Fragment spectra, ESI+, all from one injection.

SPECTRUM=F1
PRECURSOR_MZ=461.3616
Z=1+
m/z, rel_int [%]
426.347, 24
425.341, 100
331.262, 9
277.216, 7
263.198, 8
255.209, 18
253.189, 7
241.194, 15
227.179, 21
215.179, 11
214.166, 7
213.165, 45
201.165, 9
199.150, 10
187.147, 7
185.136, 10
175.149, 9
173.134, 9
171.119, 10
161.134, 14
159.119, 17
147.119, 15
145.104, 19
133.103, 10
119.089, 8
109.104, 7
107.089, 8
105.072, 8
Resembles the [M+H-H2O]+ spectrum of trihydroxycholestanoic acid (CC(CCCC(C)C1CCC2C3C(O)CC4CC(O)CCC4(C)C3CC(O)C12C)C(=O)O, m/z 433.3312); the precursor differs by +C2H4. Ion formula C29H49O4+. Retention time: 375 s.
Assigned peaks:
105.072: C8H9+
133.103: C10H13+
161.134: C12H17+
171.119: C13H15+
173.134: C13H17+
175.149: C13H19+
187.147: C14H19+
199.150: C15H19+
201.165: C15H21+
213.165: C16H21+
215.179: C16H23+
227.179: C17H23+
241.194: C18H25+
277.216: C18H29O2+
331.262: C22H35O2+
425.341: C29H45O2+ (loss of 2 H2O)

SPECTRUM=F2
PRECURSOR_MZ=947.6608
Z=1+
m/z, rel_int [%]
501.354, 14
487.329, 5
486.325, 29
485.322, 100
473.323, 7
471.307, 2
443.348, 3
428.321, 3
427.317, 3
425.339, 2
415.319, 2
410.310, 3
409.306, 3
Composition C56H92NaO10+; not identified further. Class: Steroids and steroid derivatives. Retention time: 381 s.

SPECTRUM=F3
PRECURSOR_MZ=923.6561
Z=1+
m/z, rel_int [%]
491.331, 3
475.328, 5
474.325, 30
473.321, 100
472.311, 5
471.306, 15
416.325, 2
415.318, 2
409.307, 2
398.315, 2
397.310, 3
Composition C54H92NaO10+; not identified further. Retention time: 382 s.

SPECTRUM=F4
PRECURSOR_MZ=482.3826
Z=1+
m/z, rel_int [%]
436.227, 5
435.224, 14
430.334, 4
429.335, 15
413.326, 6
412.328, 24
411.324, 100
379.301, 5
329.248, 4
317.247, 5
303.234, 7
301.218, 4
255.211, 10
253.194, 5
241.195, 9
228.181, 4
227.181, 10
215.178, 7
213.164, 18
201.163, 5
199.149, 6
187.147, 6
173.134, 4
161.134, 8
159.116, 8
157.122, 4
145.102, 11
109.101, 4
Composition C28H52NO5+; not identified further. Retention time: 393 s.
Assigned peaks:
145.102: C11H13+
157.122: C9H17O2+
159.116: C12H15+
161.134: C12H17+
173.134: C13H17+
187.147: C14H19+
199.149: C15H19+
201.163: C15H21+
213.164: C16H21+
227.181: C17H23+
241.195: C18H25+
253.194: C19H25+
255.211: C19H27+
379.301: C27H39O+
411.324: C28H43O2+ (loss of H9NO3)
429.335: C28H45O3+ (loss of 2 H2O + NH3)

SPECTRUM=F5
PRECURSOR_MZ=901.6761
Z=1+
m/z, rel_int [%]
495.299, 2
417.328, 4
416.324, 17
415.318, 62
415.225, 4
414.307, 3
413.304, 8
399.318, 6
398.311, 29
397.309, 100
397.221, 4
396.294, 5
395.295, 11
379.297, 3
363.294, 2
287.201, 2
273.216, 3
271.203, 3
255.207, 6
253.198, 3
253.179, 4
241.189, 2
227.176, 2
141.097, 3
Formula C27H46O5, ion [2M+H]+. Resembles trihydroxycholestanoic acid (CC(CCCC(C)C1CCC2C3C(O)CC4CC(O)CCC4(C)C3CC(O)C12C)C(=O)O) but not peak for peak; possibly an isomer. Compound class: Lipids and lipid-like molecules > Steroids and steroid derivatives. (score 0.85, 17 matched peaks). Retention time: 418 s.
Assigned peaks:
253.198: C19H25+
287.201: C19H27O2+
395.295: C27H39O2+
397.309: C27H41O2+
413.304: C27H41O3+

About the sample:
Source given for the study: animalia
MS platform: maXis
Preparation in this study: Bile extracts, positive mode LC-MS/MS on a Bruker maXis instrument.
Method: positive mode LC-MS/MS, maXis
Material: bile
Project: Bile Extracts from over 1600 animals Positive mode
Keywords: Bile Acids, Animals, Bile Salts
